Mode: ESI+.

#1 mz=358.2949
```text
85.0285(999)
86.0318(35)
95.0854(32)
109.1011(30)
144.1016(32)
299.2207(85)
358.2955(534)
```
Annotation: acylcarnitine; CAR 13:0; C20H39NO4; [M+H]+. tR 5.6 min.
Peak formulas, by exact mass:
  358.2955 = C20H40NO4+ precursor
  299.2207 = C17H31O4+
  85.0285 = C4H5O2+

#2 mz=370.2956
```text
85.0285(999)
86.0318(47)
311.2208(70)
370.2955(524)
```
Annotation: [M+H]+ of CAR 14:1, C21H39NO4 (rule-based lipid annotation). tR 5.7 min.
Peak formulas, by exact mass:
  370.2955 = C21H40NO4+ precursor
  311.2208 = C18H31O4+
  85.0285 = C4H5O2+

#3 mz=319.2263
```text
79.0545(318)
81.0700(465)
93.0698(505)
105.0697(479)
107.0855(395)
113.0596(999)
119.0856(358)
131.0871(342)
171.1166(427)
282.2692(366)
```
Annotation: Composition C20H31O3+; not identified further. Confidence 1.00. tR 5.1 min.
Peak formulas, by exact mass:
  171.1166 = C13H15+
  119.0856 = C9H11+
  113.0596 = C6H9O2+
  107.0855 = C8H11+
  105.0697 = C8H9+
  93.0698 = C7H9+
  81.0700 = C6H9+
  79.0545 = C6H7+

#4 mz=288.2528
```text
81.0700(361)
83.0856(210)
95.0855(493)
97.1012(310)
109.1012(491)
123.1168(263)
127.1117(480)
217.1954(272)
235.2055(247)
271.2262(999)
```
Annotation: Composition C16H34NO3+; not identified further. Confidence 1.00. tR 6.1 min.
Peak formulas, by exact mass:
  271.2262 = C16H31O3+
  235.2055 = C16H27O+
  217.1954 = C16H25+
  127.1117 = C8H15O+
  109.1012 = C8H13+
  97.1012 = C7H13+
  95.0855 = C7H11+
  83.0856 = C6H11+
  81.0700 = C6H9+

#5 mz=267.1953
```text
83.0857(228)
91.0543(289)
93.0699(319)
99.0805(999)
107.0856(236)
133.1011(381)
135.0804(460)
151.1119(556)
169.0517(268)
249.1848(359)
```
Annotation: Composition C16H27O3+; not identified further. Confidence 1.00. tR 5.6 min.
Peak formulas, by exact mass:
  249.1848 = C16H25O2+
  151.1119 = C10H15O+
  135.0804 = C9H11O+
  133.1011 = C10H13+
  107.0856 = C8H11+
  99.0805 = C6H11O+
  93.0699 = C7H9+
  91.0543 = C7H7+
  83.0857 = C6H11+

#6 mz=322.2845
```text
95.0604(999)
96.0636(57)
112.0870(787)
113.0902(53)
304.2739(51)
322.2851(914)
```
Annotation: C19H36N3O+; most likely C19H35N3O as [M+H]+. No structure assigned. Likely class: Fatty Acyls. Confidence 1.00. tR 5.5 min.
Ranked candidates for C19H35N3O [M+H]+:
  histamine-C14:0, CCCCCCCCCCCCCC(=O)NCCc1ncc[nH]1, p=0.17
  none of these, p=0.83
Peak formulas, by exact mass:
  322.2851 = C19H36N3O+ precursor
  304.2739 = C19H34N3+
  112.0870 = C5H10N3+
  95.0604 = C5H7N2+

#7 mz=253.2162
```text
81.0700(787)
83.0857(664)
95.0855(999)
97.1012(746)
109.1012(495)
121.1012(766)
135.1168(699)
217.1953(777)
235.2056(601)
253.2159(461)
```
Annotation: Composition C16H29O2+; not identified further. Confidence 1.00. tR 5.5 min.
Peak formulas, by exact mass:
  253.2159 = C16H29O2+ precursor
  235.2056 = C16H27O+
  217.1953 = C16H25+
  135.1168 = C10H15+
  109.1012 = C8H13+
  97.1012 = C7H13+
  95.0855 = C7H11+
  83.0857 = C6H11+
  81.0700 = C6H9+

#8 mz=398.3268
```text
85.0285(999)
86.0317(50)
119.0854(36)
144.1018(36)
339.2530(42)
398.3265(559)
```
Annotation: C23H44NO4+; most likely C23H44NO4 as [M]+. No structure assigned. Confidence 1.00. tR 6.2 min.
Peak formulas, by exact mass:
  398.3265 = C23H44NO4+ precursor
  339.2530 = C20H35O4+
  85.0285 = C4H5O2+

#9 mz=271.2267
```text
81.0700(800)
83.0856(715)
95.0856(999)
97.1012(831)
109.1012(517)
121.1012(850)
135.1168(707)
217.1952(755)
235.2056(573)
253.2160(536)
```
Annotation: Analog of 3-hydroxylauric acid (CCCCCCCCCC(O)CC(=O)O); mass difference +54.0470, +C4H6. Likely C16H30O3, observed as [M+H]+. The formula is firmer than the structure. tR 5.5 min.
Peak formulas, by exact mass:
  253.2160 = C16H29O2+
  235.2056 = C16H27O+
  217.1952 = C16H25+
  135.1168 = C10H15+
  109.1012 = C8H13+
  97.1012 = C7H13+
  95.0856 = C7H11+
  83.0856 = C6H11+
  81.0700 = C6H9+

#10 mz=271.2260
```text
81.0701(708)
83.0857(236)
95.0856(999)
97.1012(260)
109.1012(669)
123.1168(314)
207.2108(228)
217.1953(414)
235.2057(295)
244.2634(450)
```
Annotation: C16H31O3+; most likely C16H30O3 as [M+H]+. No structure assigned. Confidence 0.91. tR 6.2 min.
Peak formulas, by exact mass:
  235.2057 = C16H27O+
  217.1953 = C16H25+
  207.2108 = C15H27+
  109.1012 = C8H13+
  97.1012 = C7H13+
  95.0856 = C7H11+
  83.0857 = C6H11+
  81.0701 = C6H9+

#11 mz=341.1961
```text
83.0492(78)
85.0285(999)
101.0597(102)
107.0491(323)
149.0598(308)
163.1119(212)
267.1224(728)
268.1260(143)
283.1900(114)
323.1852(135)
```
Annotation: C18H29O6+; most likely C18H28O6 as [M+H]+. No structure assigned. Likely class: Benzene and substituted derivatives. Confidence 0.94. tR 5.1 min.
Ranked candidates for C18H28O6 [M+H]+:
  CC(C)(C)c1cc(CCC(=O)OCC(CO)(CO)CO)ccc1O (in silico), p=0.22
  none of these, p=0.78
Peak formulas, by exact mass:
  323.1852 = C18H27O5+
  283.1900 = C16H27O4+
  267.1224 = C14H19O5+
  163.1119 = C11H15O+
  149.0598 = C9H9O2+
  107.0491 = C7H7O+
  101.0597 = C5H9O2+
  85.0285 = C4H5O2+
  83.0492 = C5H7O+

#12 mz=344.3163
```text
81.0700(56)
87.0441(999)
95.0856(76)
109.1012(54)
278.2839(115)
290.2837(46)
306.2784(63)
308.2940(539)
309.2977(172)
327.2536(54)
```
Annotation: C20H42NO3+; most likely C20H41NO3 as [M+H]+. No structure assigned. Confidence 0.97. tR 5.6 min.
Peak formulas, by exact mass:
  308.2940 = C20H38NO+
  290.2837 = C20H36N+
  278.2839 = C19H36N+
  109.1012 = C8H13+
  95.0856 = C7H11+
  87.0441 = C4H7O2+
  81.0700 = C6H9+

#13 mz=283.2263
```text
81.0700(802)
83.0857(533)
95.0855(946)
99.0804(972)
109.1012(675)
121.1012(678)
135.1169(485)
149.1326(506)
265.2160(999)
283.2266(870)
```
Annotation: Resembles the [M+H]+ spectrum of FA 18:2;O (m/z 297.2424); the precursor differs by -CH2. Formula C17H30O3, [M+H]+. The scaffold is a hypothesis. tR 6.0 min.
Peak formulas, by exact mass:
  283.2266 = C17H31O3+ precursor
  265.2160 = C17H29O2+
  149.1326 = C11H17+
  135.1169 = C10H15+
  109.1012 = C8H13+
  99.0804 = C6H11O+
  95.0855 = C7H11+
  83.0857 = C6H11+
  81.0700 = C6H9+

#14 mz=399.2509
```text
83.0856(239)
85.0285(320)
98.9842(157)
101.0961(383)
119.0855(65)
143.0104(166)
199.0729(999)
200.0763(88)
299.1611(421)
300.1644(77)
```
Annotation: Level 3: C18H39O7P | [M+H]+ | Tri(butoxyethyl)phosphate or isomer | O(CCCC)CCOP(=O)(OCCOCCCC)OCCOCCCC. tR 6.1 min.
Peak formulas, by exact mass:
  299.1611 = C12H28O6P+
  199.0729 = C6H16O5P+
  143.0104 = C2H8O5P+
  101.0961 = C6H13O+
  98.9842 = H4O4P+
  83.0856 = C6H11+

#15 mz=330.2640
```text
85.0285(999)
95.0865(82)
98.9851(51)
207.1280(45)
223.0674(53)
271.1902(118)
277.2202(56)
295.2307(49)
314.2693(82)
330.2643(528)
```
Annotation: acylcarnitine; CAR 11:0; C18H35NO4; [M+H]+. The spectrum gives chain length, not branching or attachment site. tR 4.9 min.
Peak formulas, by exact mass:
  330.2643 = C18H36NO4+ precursor
  271.1902 = C15H27O4+
  95.0865 = C7H11+
  85.0285 = C4H5O2+

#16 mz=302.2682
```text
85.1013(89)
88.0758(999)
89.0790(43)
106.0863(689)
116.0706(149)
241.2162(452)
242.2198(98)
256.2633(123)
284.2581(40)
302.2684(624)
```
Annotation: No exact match. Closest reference: Lauryl diethanolamide, CCCCCCCCCCCC(=O)N(CCO)CCO ([M+H]+ 288.2533), shifted by +14.0157 (+CH2). Formula C17H35NO3, [M+H]+. Reads as one more CH2 (methylated form or homolog). The link is tentative. tR 5.5 min.
Peak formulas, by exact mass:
  302.2684 = C17H36NO3+ precursor
  284.2581 = C17H34NO2+
  241.2162 = C15H29O2+
  106.0863 = C4H12NO2+
  88.0758 = C4H10NO+
  85.1013 = C6H13+

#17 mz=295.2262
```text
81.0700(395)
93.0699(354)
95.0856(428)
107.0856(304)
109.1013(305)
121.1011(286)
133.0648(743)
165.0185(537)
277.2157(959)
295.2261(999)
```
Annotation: Composition C18H31O3+; not identified further. Confidence 1.00. tR 5.6 min.
Peak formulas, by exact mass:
  295.2261 = C18H31O3+ precursor
  277.2157 = C18H29O2+
  133.0648 = C9H9O+
  109.1013 = C8H13+
  107.0856 = C8H11+
  95.0856 = C7H11+
  93.0699 = C7H9+
  81.0700 = C6H9+

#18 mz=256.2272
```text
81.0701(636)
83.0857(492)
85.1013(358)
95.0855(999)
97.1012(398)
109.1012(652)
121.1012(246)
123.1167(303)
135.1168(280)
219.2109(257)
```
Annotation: Composition C15H30NO2+; not identified further. Confidence 0.98. tR 5.9 min.
Peak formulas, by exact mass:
  135.1168 = C10H15+
  109.1012 = C8H13+
  97.1012 = C7H13+
  95.0855 = C7H11+
  85.1013 = C6H13+
  83.0857 = C6H11+
  81.0701 = C6H9+

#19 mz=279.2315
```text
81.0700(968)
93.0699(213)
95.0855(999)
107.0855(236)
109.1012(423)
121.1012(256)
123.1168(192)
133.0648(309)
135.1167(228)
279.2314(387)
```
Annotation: Composition C18H31O2+; not identified further. Confidence 1.00. tR 6.0 min.
Peak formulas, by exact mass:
  279.2314 = C18H31O2+ precursor
  135.1167 = C10H15+
  133.0648 = C9H9O+
  109.1012 = C8H13+
  107.0855 = C8H11+
  95.0855 = C7H11+
  93.0699 = C7H9+
  81.0700 = C6H9+

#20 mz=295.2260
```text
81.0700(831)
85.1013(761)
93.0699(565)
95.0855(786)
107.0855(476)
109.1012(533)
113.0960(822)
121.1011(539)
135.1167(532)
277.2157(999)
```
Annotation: Composition C18H31O3+; not identified further. Confidence 1.00. tR 6.2 min.
Peak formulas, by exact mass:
  277.2157 = C18H29O2+
  135.1167 = C10H15+
  113.0960 = C7H13O+
  109.1012 = C8H13+
  107.0855 = C8H11+
  95.0855 = C7H11+
  93.0699 = C7H9+
  85.1013 = C6H13+
  81.0700 = C6H9+

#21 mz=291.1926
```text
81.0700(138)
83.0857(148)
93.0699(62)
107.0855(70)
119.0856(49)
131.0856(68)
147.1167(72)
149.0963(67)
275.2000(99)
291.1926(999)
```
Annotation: Composition C16H28NaO3+; not identified further. This ion alone may not settle the call. Confidence 0.98. tR 5.9 min.
Peak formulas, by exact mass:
  291.1926 = C16H28NaO3+ precursor
  149.0963 = C10H13O+
  147.1167 = C11H15+
  131.0856 = C10H11+
  119.0856 = C9H11+
  107.0855 = C8H11+
  93.0699 = C7H9+
  83.0857 = C6H11+
  81.0700 = C6H9+

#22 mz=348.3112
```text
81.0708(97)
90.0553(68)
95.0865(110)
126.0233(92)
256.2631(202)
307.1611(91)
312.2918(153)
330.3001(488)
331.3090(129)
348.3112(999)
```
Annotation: C19H42NO4+; most likely C19H41NO4 as [M+H]+. No structure assigned. Confidence 0.82. tR 5.4 min.
Peak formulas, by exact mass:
  348.3112 = C19H42NO4+ precursor
  330.3001 = C19H40NO3+
  312.2918 = C19H38NO2+
  256.2631 = C16H34NO+
  95.0865 = C7H11+
  90.0553 = C3H8NO2+
  81.0708 = C6H9+

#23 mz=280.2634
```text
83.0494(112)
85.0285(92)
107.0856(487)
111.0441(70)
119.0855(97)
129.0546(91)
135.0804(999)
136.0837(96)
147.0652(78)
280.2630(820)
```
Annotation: Composition C18H34NO+; not identified further. Confidence 0.92. tR 5.1 min.
Peak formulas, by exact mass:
  280.2630 = C18H34NO+ precursor
  135.0804 = C9H11O+
  119.0855 = C9H11+
  107.0856 = C8H11+
  83.0494 = C5H7O+

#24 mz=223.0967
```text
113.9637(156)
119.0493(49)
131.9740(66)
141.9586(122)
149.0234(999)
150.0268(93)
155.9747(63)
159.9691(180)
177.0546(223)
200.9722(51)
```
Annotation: [M+H]+ of C12H14O4: Diethyl phthalate, CCOC(=O)c1ccccc1C(=O)OCC. Confidence 0.94. tR 4.8 min.
Ranked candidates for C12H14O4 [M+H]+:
  Diethyl phthalate, CCOC(=O)c1ccccc1C(=O)OCC, p=0.94
  none of these, p=0.06
Peak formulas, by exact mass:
  177.0546 = C10H9O3+
  149.0234 = C8H5O3+
  119.0493 = C8H7O+

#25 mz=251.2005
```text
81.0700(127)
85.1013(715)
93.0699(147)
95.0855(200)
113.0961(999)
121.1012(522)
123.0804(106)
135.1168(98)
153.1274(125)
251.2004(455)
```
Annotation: Composition C16H27O2+; not identified further. Confidence 1.00. tR 5.8 min.
Peak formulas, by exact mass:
  251.2004 = C16H27O2+ precursor
  153.1274 = C10H17O+
  135.1168 = C10H15+
  123.0804 = C8H11O+
  113.0961 = C7H13O+
  95.0855 = C7H11+
  93.0699 = C7H9+
  85.1013 = C6H13+
  81.0700 = C6H9+

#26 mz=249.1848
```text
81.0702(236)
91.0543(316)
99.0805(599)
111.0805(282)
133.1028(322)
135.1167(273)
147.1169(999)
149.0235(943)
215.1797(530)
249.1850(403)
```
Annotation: Composition C16H25O2+; not identified further. Confidence 1.00. tR 5.6 min.
Peak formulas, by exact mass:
  249.1850 = C16H25O2+ precursor
  147.1169 = C11H15+
  135.1167 = C10H15+
  111.0805 = C7H11O+
  99.0805 = C6H11O+
  91.0543 = C7H7+
  81.0702 = C6H9+

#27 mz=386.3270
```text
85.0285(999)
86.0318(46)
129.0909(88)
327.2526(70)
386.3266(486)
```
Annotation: Level 3: CAR 15:0 | C22H43NO4 | [M+H]+. tR 6.2 min.
Peak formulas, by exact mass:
  386.3266 = C22H44NO4+ precursor
  327.2526 = C19H35O4+
  129.0909 = C7H13O2+
  85.0285 = C4H5O2+

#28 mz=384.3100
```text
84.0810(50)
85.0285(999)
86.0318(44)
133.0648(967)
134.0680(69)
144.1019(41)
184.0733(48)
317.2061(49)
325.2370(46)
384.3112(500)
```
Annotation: acylcarnitine; CAR 15:1; C22H41NO4; [M+H]+. tR 5.9 min.
Peak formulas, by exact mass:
  384.3112 = C22H42NO4+ precursor
  325.2370 = C19H33O4+
  144.1019 = C7H14NO2+
  133.0648 = C9H9O+
  85.0285 = C4H5O2+
  84.0810 = C5H10N+

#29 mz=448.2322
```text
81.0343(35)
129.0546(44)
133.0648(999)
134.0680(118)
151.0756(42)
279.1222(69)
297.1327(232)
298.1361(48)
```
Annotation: C24H34NO7+; most likely C24H30O7 as [M+NH4]+. No structure assigned. Confidence 0.91. tR 5.0 min.
Peak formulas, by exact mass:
  297.1327 = C15H21O6+
  279.1222 = C15H19O5+
  151.0756 = C9H11O2+
  133.0648 = C9H9O+
  129.0546 = C6H9O3+

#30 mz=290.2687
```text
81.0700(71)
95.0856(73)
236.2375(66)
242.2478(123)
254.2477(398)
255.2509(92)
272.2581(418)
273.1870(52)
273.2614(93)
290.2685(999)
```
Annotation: C16H36NO3+; most likely C16H35NO3 as [M+H]+. No structure assigned. Confidence 0.82. tR 5.0 min.
Peak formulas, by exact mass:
  290.2685 = C16H36NO3+ precursor
  272.2581 = C16H34NO2+
  254.2477 = C16H32NO+
  242.2478 = C15H32NO+
  236.2375 = C16H30N+
  95.0856 = C7H11+
  81.0700 = C6H9+

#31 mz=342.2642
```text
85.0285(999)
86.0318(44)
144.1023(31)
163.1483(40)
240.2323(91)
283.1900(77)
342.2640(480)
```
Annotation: CAR 12:1, C19H35NO4, [M+H]+; acylcarnitine by its class-specific fragments. tR 5.0 min.
Peak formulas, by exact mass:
  342.2640 = C19H36NO4+ precursor
  283.1900 = C16H27O4+
  240.2323 = C15H30NO+
  85.0285 = C4H5O2+

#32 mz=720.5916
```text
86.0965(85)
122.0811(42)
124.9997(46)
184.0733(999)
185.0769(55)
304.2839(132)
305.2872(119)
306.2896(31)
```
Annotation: Lipid: PC O-32:0 (C40H82NO7P, [M+H]+). tR 5.2 min.
Peak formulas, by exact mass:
  304.2839 = C17H38NO3+
  184.0733 = C5H15NO4P+
  124.9997 = C2H6O4P+
  122.0811 = C4H12NO3+
  86.0965 = C5H12N+

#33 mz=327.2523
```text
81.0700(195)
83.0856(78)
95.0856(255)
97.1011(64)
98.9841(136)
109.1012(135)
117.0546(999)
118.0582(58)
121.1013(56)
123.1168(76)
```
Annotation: Composition C19H35O4+; not identified further. Confidence 0.98. tR 6.0 min.
Peak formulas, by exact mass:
  117.0546 = C5H9O3+
  109.1012 = C8H13+
  97.1011 = C7H13+
  95.0856 = C7H11+
  83.0856 = C6H11+
  81.0700 = C6H9+

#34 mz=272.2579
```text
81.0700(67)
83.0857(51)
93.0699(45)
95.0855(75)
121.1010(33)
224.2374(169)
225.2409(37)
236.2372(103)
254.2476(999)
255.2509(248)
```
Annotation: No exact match. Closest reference: SPB 18:1;O2 ([M+H]+ 300.2897), shifted by -28.0313 (-C2H4). Likely C16H33NO2, observed as [M+H]+. The scaffold is a hypothesis. tR 5.2 min.
Peak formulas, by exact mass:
  254.2476 = C16H32NO+
  236.2372 = C16H30N+
  224.2374 = C15H30N+
  95.0855 = C7H11+
  93.0699 = C7H9+
  83.0857 = C6H11+
  81.0700 = C6H9+

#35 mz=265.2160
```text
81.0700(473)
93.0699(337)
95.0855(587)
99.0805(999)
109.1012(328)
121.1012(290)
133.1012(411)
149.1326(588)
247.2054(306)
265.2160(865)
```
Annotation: Composition C17H29O2+; not identified further. Confidence 1.00. tR 6.0 min.
Peak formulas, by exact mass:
  265.2160 = C17H29O2+ precursor
  247.2054 = C17H27O+
  149.1326 = C11H17+
  133.1012 = C10H13+
  109.1012 = C8H13+
  99.0805 = C6H11O+
  95.0855 = C7H11+
  93.0699 = C7H9+
  81.0700 = C6H9+

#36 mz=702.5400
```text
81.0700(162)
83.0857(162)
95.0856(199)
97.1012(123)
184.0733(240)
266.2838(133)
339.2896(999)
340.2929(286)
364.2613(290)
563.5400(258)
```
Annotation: Composition C39H77NO7P+; not identified further. Likely class: Glycerophospholipids. Confidence 1.00. tR 5.9 min.
Peak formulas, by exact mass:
  563.5400 = C37H71O3+
  339.2896 = C21H39O3+
  266.2838 = C18H36N+
  184.0733 = C5H15NO4P+
  97.1012 = C7H13+
  95.0856 = C7H11+
  83.0857 = C6H11+
  81.0700 = C6H9+

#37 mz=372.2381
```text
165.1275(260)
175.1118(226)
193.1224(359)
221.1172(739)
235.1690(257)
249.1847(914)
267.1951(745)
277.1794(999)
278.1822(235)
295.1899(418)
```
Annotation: C19H34NO6+; most likely C19H30O6 as [M+NH4]+. No structure assigned. Confidence 0.97. tR 5.1 min.
Peak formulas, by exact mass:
  295.1899 = C17H27O4+
  277.1794 = C17H25O3+
  267.1951 = C16H27O3+
  249.1847 = C16H25O2+
  235.1690 = C15H23O2+
  193.1224 = C12H17O2+
  175.1118 = C12H15O+
  165.1275 = C11H17O+

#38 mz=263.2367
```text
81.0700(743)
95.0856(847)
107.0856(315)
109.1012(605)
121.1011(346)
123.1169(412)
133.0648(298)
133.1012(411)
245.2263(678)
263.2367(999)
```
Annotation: Composition C18H31O+; not identified further. Confidence 1.00. tR 6.2 min.
Peak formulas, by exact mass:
  263.2367 = C18H31O+ precursor
  245.2263 = C18H29+
  133.1012 = C10H13+
  109.1012 = C8H13+
  107.0856 = C8H11+
  95.0856 = C7H11+
  81.0700 = C6H9+

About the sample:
Listed for the study as a whole: Homo sapiens, Propionibacterium acnes
Acquired on: Q Exactive
Study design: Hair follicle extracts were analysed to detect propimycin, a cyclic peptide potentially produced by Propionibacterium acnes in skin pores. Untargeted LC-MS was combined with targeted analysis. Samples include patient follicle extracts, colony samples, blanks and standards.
Preparation in this study: Hair follicle extracts analysed by LC-MS/MS on a Q Exactive (untargeted); targeted detection on a triple quadrupole.
Title: hair follicles propimycin detection
Accession: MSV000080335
